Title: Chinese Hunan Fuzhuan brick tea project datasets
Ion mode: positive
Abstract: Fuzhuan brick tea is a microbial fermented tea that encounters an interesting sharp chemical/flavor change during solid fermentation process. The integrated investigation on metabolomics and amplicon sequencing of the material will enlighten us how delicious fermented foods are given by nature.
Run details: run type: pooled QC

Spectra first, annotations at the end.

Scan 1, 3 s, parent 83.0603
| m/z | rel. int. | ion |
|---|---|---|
| 83.0604 | 100 | precursor |
| 56.0499 | 92 | C3H6N+ loss of HCN |
| 55.0546 | 11 |  |
| 72.0273 | 1 |  |
Scan 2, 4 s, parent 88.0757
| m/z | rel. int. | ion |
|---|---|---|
| 70.0653 | 100 | C4H8N+ loss of H2O |
| 88.0758 | 88 | precursor |
| 71.0492 | 12 | C4H7O+ loss of NH3 |
| 53.0389 | 5 | C4H5+ loss of H2O + NH3 |
| 71.0686 | 2 |  |
| 60.0446 | 2 |  |
Scan 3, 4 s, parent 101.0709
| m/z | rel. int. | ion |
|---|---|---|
| 59.0607 | 100 | C2H7N2+ loss of C2H2O |
| 73.0649 | 56 |  |
| 55.0547 | 45 |  |
| 101.0710 | 43 | precursor |
| 56.0498 | 22 | C3H6N+ loss of CH3NO |
| 74.0601 | 21 | C3H8NO+ loss of HCN |
| 59.0495 | 19 | C3H7O+ loss of CH2N2 |
| 72.0808 | 18 |  |
| 60.0448 | 16 | C2H6NO+ loss of C2H3N |
| 83.0493 | 15 |  |
| 59.9305 | 13 |  |
| 58.0654 | 12 | C3H8N+ loss of HNCO |
| 83.0604 | 12 | C4H7N2+ loss of H2O |
| 84.0446 | 10 | C4H6NO+ loss of NH3 |
| 69.0337 | 5 |  |
| 83.0857 | 4 |  |
| 90.0007 | 3 |  |
| 84.0808 | 3 |  |
| 91.0982 | 3 |  |
| 57.0452 | 2 |  |
| 83.8746 | 2 |  |
Scan 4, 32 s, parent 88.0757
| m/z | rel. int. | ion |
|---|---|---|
| 70.0653 | 100 | C4H8N+ loss of H2O |
| 88.0758 | 80 | precursor |
| 71.0493 | 12 | C4H7O+ loss of NH3 |
| 86.0065 | 12 |  |
| 53.0390 | 5 | C4H5+ loss of H2O + NH3 |
| 70.9421 | 2 |  |
| 77.0014 | 2 |  |
Scan 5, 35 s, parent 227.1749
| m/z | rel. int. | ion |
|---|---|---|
| 227.1753 | 100 | precursor |
| 209.1649 | 23 | C12H21N2O+ loss of H2O |
| 114.0914 | 11 | C6H12NO+ |
| 96.0807 | 9 | C6H10N+ |
| 208.9436 | 4 |  |
| 203.9385 | 4 |  |
| 185.9276 | 4 |  |
| 113.1070 | 2 | C6H13N2+ |
| 90.9767 | 2 |  |
| 69.0700 | 1 |  |
| 221.9047 | 1 |  |
| 100.1122 | 1 |  |
| 115.0746 | 1 |  |

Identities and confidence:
1 (83.0603): Ion C4H7N2+, likely [M+H]+ of C4H6N2; structure open.
Possible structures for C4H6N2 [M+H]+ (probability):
- Fomepizole, Cc1cn[nH]c1: 35%
- 1-Methylimidazole, Cn1ccnc1: 12%
- 4-methylimidazole, Cc1cnc[nH]1: 8%
- none of these: 45%
2 (88.0757): Ion C4H10NO+, likely [M+H]+ of C4H9NO; structure open.
Possible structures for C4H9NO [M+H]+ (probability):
- 3-aminobut-3-en-2-ol, C=C(N)C(C)O: 12%
- 1-aminobut-3-en-1-ol, C=CCC(N)O: 4%
- 2-methylazetidin-2-ol, CC1(O)CCN1: 4%
- none of these: 80%
3 (101.0709): Ion C4H9N2O+, likely [M+H]+ of C4H8N2O; structure open.
Possible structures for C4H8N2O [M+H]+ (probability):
- CC(=O)N(C)C=N (in silico): 14%
- N'-ethenylacetohydrazide, C=CNNC(C)=O: 3%
- none of these: 83%
4 (88.0757): Ion C4H10NO+, likely [M+H]+ of C4H9NO; structure open.
Possible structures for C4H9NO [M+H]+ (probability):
- 3-aminobut-3-en-2-ol, C=C(N)C(C)O: 12%
- 1-aminobut-3-en-1-ol, C=CCC(N)O: 4%
- 2-methylazetidin-2-ol, CC1(O)CCN1: 4%
- none of these: 80%
5 (227.1749): Ion formula C12H23N2O2+; adduct and structure open.
